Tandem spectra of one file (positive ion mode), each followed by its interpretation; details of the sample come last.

spec = Spectrum(Title="S1", Charge="1+", SelectedIonMz=146.1183, masses=[87.0446, 60.0810, 146.1178], heights=[100, 58, 47], ion=["C4H7O2+ (C3H9N lost)", "C3H10N+ (C4H6O2 lost)", "C7H16NO2+ precursor"])
ID: Ion formula C7H16NO2+; adduct and structure open. RT = 1.4 min.
Possible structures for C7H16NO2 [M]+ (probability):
  Deoxycarnitine, C[N+](C)(C)CCCC(=O)O (41%)
  Acetylcholine, CC(=O)OCC[N+](C)(C)C (32%)
  other (27%)

spec = Spectrum(Title="S2", Charge="1+", SelectedIonMz=160.1329, masses=[160.1333, 101.0602, 60.0812, 55.0547, 83.0505, 102.1251, 142.9470], heights=[100, 72, 59, 56, 6, 3, 3], ion=["C8H18NO2+ precursor", "C5H9O2+ (C3H9N lost)", "C3H10N+", "C4H7+", "", "", ""])
ID: Ion formula C8H18NO2+; adduct and structure open. RT = 1.6 min

spec = Spectrum(Title="S3", Charge="1+", SelectedIonMz=192.1596, masses=[174.1498, 192.1607, 98.0974, 116.1084, 156.1391, 138.1284, 59.0488, 114.0923, 86.0605, 74.0587, 56.0492, 142.9504, 70.0660, 96.0837, 55.0536, 108.0819, 71.0835, 132.1025, 82.0653, 116.9522], heights=[100, 73, 65, 36, 34, 10, 9, 7, 7, 6, 5, 5, 4, 4, 4, 4, 4, 2, 2, 2], ion=["C9H20NO2+ (H2O lost)", "C9H22NO3+ precursor", "C6H12N+ (C3H10O3 lost)", "", "C9H18NO+ (2 H2O lost)", "C9H16N+ (3 H2O lost)", "C3H7O+", "C6H12NO+ (C3H10O2 lost)", "", "", "", "", "", "", "", "", "", "", "", ""])
ID: Putatively Triisopropanolamine (C9H21NO3, [M+H]+): OC(C)CN(CC(C)O)CC(C)O. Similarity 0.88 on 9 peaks. RT = 1.7 min

spec = Spectrum(Title="S4", Charge="1+", SelectedIonMz=95.0161, masses=[95.0161, 62.9900, 64.9691, 79.9930, 76.9260, 63.9975, 77.0053, 60.9868, 75.0003, 62.9454], heights=[100, 60, 11, 9, 5, 4, 3, 3, 2, 1], ion=["C2H7O2S+ precursor", "CH3OS+ (CH4O lost)", "HO2S+ (C2H6 lost)", "", "", "", "C2H5OS+ (H2O lost)", "", "", ""])
ID: Ion formula C2H7O2S+; adduct and structure open. RT = 1.7 min

spec = Spectrum(Title="S5", Charge="1+", SelectedIonMz=204.1239, masses=[85.0288, 204.1241, 60.0811, 145.0503, 144.1014], heights=[100, 21, 15, 6, 4], ion=["C4H5O2+", "C9H18NO4+ precursor", "C3H10N+", "C6H9O4+ (C3H9N lost)", ""])
ID: Ion formula C9H18NO4+; adduct and structure open. Likely class: Carboxylic acids and derivatives. RT = 1.8 min

spec = Spectrum(Title="S6", Charge="1+", SelectedIonMz=280.1398, masses=[262.1297, 216.1243, 244.1192, 234.1347, 164.9308, 114.0931, 118.0860, 196.0987, 130.0883, 102.0880, 73.0288, 198.1126, 72.0831, 116.9621, 177.9899, 150.0897, 161.0694, 188.9887, 123.0807, 161.9555, 115.9638, 262.9974], heights=[100, 44, 33, 29, 23, 14, 14, 12, 12, 10, 10, 8, 8, 7, 6, 5, 5, 4, 4, 4, 3, 3], ion=["C11H20NO6+ (H2O lost)", "C10H18NO4+ (CH2O2 + H2O lost)", "C11H18NO5+ (2 H2O lost)", "C10H20NO5+ (CH2O2 lost)", "", "", "C5H12NO2+", "", "", "", "C3H5O2+", "C10H16NO3+ (CH6O4 lost)", "", "", "", "", "", "", "C8H11O+", "", "", ""])
ID: Ion C11H22NO7+, likely [M+H]+ of C11H21NO7; structure open. Likely class: Carboxylic acids and derivatives. RT = 2.0 min.
Possible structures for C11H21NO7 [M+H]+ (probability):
  CC(C)C(NCC(=O)C(O)C(O)C(O)CO)C(=O)O (9%)
  N-(1-Deoxy-1-fructosyl)valine, CC(C)C(NCC1(O)OC(CO)C(O)C1O)C(=O)O (8%)
  N-(1-deoxy-fructopyranos-1-yl)-valine betaine, CC(C)C(NCC1(O)OCC(O)C(O)C1O)C(=O)O (6%)
  other (77%)

spec = Spectrum(Title="S7", Charge="1+", SelectedIonMz=150.0590, masses=[56.0495, 104.0536, 61.0104, 133.0331, 74.0220, 84.0479, 102.0551, 87.0295, 86.0146, 105.0342, 117.9789, 74.0603], heights=[100, 59, 52, 32, 13, 11, 11, 8, 7, 6, 5, 5], ion=["C3H6N+ (C2H6O2S lost)", "C4H10NS+ (CH2O2 lost)", "C2H5S+ (C3H7NO2 lost)", "", "", "", "C4H8NO2+ (CH4S lost)", "", "", "", "", "C3H8NO+ (C2H4OS lost)"])
ID: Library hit: Methionine; C5H11NO2S; [M+H]+; CSCCC(N)C(=O)O. Stereochemistry is not determined. Compound class: Organic acids and derivatives > Carboxylic acids and derivatives. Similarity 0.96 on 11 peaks. RT = 2.0 min

spec = Spectrum(Title="S8", Charge="1+", SelectedIonMz=248.1496, masses=[85.0284, 248.1498, 103.0387, 189.0758, 60.0801, 80.9485, 87.0445, 124.9931, 144.1006, 145.0479, 169.0003, 171.0642, 150.9685, 100.9884, 69.0321], heights=[100, 54, 25, 13, 12, 8, 5, 5, 4, 3, 3, 3, 3, 3, 2], ion=["C4H5O2+", "C11H22NO5+ precursor", "C4H7O3+", "C8H13O5+ (C3H9N lost)", "C3H10N+", "", "", "", "", "", "", "", "", "", ""])
ID: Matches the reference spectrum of CAR 4:0;O: C11H21NO5, ion [M+H]+. Only the carbons, unsaturation and extra oxygens of the chain are known. (acylcarnitine). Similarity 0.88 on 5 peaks. RT = 2.4 min

spec = Spectrum(Title="S9", Charge="1+", SelectedIonMz=171.1501, masses=[58.0652, 171.1501, 96.0810, 154.1230, 55.0546, 72.0814, 153.1392, 81.0570, 95.0863, 59.0481, 113.1091, 136.1121, 97.0867, 73.0638, 114.0930, 56.0487], heights=[100, 44, 18, 12, 10, 10, 6, 6, 5, 5, 4, 3, 3, 3, 2, 2], ion=["C3H8N+", "C9H19N2O+ precursor", "C6H10N+ (C3H9NO lost)", "C9H16NO+ (NH3 lost)", "C4H7+", "C4H10N+ (C5H9NO lost)", "C9H17N2+ (H2O lost)", "", "C7H11+ (C2H8N2O lost)", "C3H7O+", "", "", "", "", "", ""])
ID: Ion C9H19N2O+, likely [M+H]+ of C9H18N2O; structure open. RT = 2.5 min.
Possible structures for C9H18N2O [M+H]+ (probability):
  CC1(C)CC(=NO)CC(C)(C)N1 (38%)
  other (62%)

spec = Spectrum(Title="S10", Charge="1+", SelectedIonMz=182.0801, masses=[136.0752, 123.0444, 91.0544, 119.0493, 165.0545, 147.0440, 136.9324, 95.0509], heights=[100, 53, 24, 20, 17, 17, 12, 4], ion=["C8H10NO+ tyrosine immonium", "C7H7O2+ (C2H5NO lost)", "C7H7+ benzyl/tropylium", "C8H7O+ (CH5NO2 lost)", "C9H9O3+ (NH3 lost)", "C9H7O2+ (H2O + NH3 lost)", "", ""])
ID: Best structure, with high confidence: Tyrosine, NC(Cc1ccc(O)cc1)C(=O)O (C9H11NO3, [M+H]+). Likely class: Carboxylic acids and derivatives. RT = 2.8 min.
Possible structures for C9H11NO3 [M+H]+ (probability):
  Tyrosine, NC(Cc1ccc(O)cc1)C(=O)O (90%)
  other (10%)

spec = Spectrum(Title="S11", Charge="1+", SelectedIonMz=165.0551, masses=[123.0441, 95.0499, 119.0507, 147.0435, 103.9704, 146.9583, 60.9517, 100.9887, 61.0403, 67.0548, 103.0491, 84.9604, 109.0642, 88.9687, 103.0092, 104.9406, 120.9598, 101.9373, 56.9628, 107.0483, 89.0002, 116.9932, 126.9799, 69.0331, 87.0191, 132.9530, 146.9320, 95.0808], heights=[100, 78, 27, 24, 22, 21, 15, 13, 12, 12, 11, 11, 10, 10, 9, 8, 8, 8, 7, 6, 6, 6, 5, 5, 5, 4, 4, 3], ion=["C7H7O2+ (C2H2O lost)", "C6H7O+ (C3H2O2 lost)", "", "C9H7O2+ (H2O lost)", "", "", "", "", "", "C5H7+ (C4H2O3 lost)", "", "", "C7H9O+ (C2O2 lost)", "", "", "", "", "", "", "C7H7O+ (C2H2O2 lost)", "", "", "", "C4H5O+ (C5H4O2 lost)", "", "", "", ""])
ID: Ion formula C9H9O3+; adduct and structure open. RT = 2.9 min

spec = Spectrum(Title="S12", Charge="1+", SelectedIonMz=194.1181, masses=[194.1176, 135.0432, 84.9586, 59.0730, 138.0098, 58.0639, 156.9612, 121.8751, 98.9861, 107.0488, 176.1405, 165.0995, 130.9775, 123.8430, 135.9321], heights=[100, 86, 33, 28, 17, 16, 13, 11, 11, 10, 9, 8, 4, 3, 2], ion=["C11H16NO2+ precursor", "C8H7O2+ (C3H9N lost)", "", "", "", "", "", "", "", "C7H7O+ (C4H9NO lost)", "", "", "", "", ""])
ID: Ion formula C11H16NO2+; adduct and structure open. RT = 3.1 min.
Possible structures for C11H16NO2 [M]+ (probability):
  (4-carboxyphenyl)methyl-trimethylazanium, C[N+](C)(C)Cc1ccc(C(=O)O)cc1 (35%)
  (3-carboxyphenyl)methyl-trimethylazanium, C[N+](C)(C)Cc1cccc(C(=O)O)c1 (5%)
  other (60%)

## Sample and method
Organism or sample type: Mus musculus
Acquired on: 6545 Q-TOF LC/MS
Study design: Bronchoalveolar lavage fluid from mice with or without induced acute respiratory distress syndrome (ARDS) was profiled by untargeted metabolomics. ARDS mice were treated with engineered extracellular vesicles carrying IL10 or IL4, compared with LPS-only and sham groups and healthy controls.
Material: bronchoalveolar lavage fluid
Treatment: LPS ARDS plus IL4 engineered EVs
Extract: chloroform-methanol-water (1:3:1)
Health: ARDS model
Latitude and longitude as deposited: 40.00 N, 83.02 W
Title: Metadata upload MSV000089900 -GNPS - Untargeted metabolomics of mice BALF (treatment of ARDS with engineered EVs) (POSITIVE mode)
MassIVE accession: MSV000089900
